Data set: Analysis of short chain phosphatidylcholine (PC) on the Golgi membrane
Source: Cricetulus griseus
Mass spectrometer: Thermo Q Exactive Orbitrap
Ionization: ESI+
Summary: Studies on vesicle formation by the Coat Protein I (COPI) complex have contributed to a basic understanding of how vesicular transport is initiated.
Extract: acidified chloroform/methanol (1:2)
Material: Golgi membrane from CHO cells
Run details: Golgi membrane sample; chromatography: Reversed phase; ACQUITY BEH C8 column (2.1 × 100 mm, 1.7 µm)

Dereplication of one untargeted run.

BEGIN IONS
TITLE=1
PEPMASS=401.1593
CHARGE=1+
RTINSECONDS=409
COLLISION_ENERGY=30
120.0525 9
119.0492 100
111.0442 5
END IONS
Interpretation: Likely formula C22H24O7 ([M+H]+, ion C22H25O7+). (p = 0.95).
Peak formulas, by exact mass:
- 119.0492: C8H7O+
- 111.0442: C6H7O2+

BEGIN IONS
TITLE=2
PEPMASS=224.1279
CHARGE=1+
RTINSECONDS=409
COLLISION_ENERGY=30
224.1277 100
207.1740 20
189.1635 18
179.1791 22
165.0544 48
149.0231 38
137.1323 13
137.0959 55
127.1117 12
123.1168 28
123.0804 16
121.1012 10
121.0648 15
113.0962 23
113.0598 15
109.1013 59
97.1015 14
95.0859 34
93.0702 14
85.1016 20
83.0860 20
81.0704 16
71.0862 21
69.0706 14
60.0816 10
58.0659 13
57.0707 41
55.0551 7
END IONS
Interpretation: The ion is C12H18NO3+. (p = 0.97).
Peak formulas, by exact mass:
- 224.1277: C12H18NO3+ precursor
- 165.0544: C9H9O3+ (C3H9N lost)
- 137.1323: C10H17+ (C2HNO3 lost)
- 137.0959: C9H13O+ (C3H5NO2 lost)
- 127.1117: C8H15O+ (C4H3NO2 lost)
- 123.0804: C8H11O+
- 121.1012: C9H13+
- 121.0648: C8H9O+
- 113.0962: C7H13O+
- 113.0598: C6H9O2+
- 109.1013: C8H13+
- 97.1015: C7H13+
- 95.0859: C7H11+
- 93.0702: C7H9+
- 85.1016: C6H13+
- 83.0860: C6H11+
- 81.0704: C6H9+
- 71.0862: C5H11+
- 69.0706: C5H9+
- 57.0707: C4H9+
- 55.0551: C4H7+

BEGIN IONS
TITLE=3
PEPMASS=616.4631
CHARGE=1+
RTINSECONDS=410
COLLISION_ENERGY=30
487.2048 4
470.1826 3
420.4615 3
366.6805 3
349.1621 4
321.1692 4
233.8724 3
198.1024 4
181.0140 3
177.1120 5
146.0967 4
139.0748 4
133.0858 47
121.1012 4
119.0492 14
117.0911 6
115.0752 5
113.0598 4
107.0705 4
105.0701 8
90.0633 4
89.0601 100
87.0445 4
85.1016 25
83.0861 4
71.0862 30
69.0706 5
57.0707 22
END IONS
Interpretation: Likely formula C30H62O11 ([M+NH4]+, ion C30H66NO11+). Likely class: Organooxygen compounds. (p = 0.94).
Possible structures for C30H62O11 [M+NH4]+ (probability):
- CCCCCCCCCCOCCOCCOCCOCCOCCOCCOCCOCCOCCOCCO, p=46%
- not listed, p=54%
Peak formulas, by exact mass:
- 321.1692: C18H25O5+
- 177.1120: C8H17O4+
- 139.0748: C8H11O2+
- 133.0858: C6H13O3+
- 121.1012: C9H13+
- 119.0492: C8H7O+
- 117.0911: C6H13O2+
- 115.0752: C6H11O2+
- 107.0705: C4H11O3+
- 105.0701: C8H9+
- 89.0601: C4H9O2+
- 85.1016: C6H13+
- 83.0861: C6H11+
- 71.0862: C5H11+
- 69.0706: C5H9+
- 57.0707: C4H9+
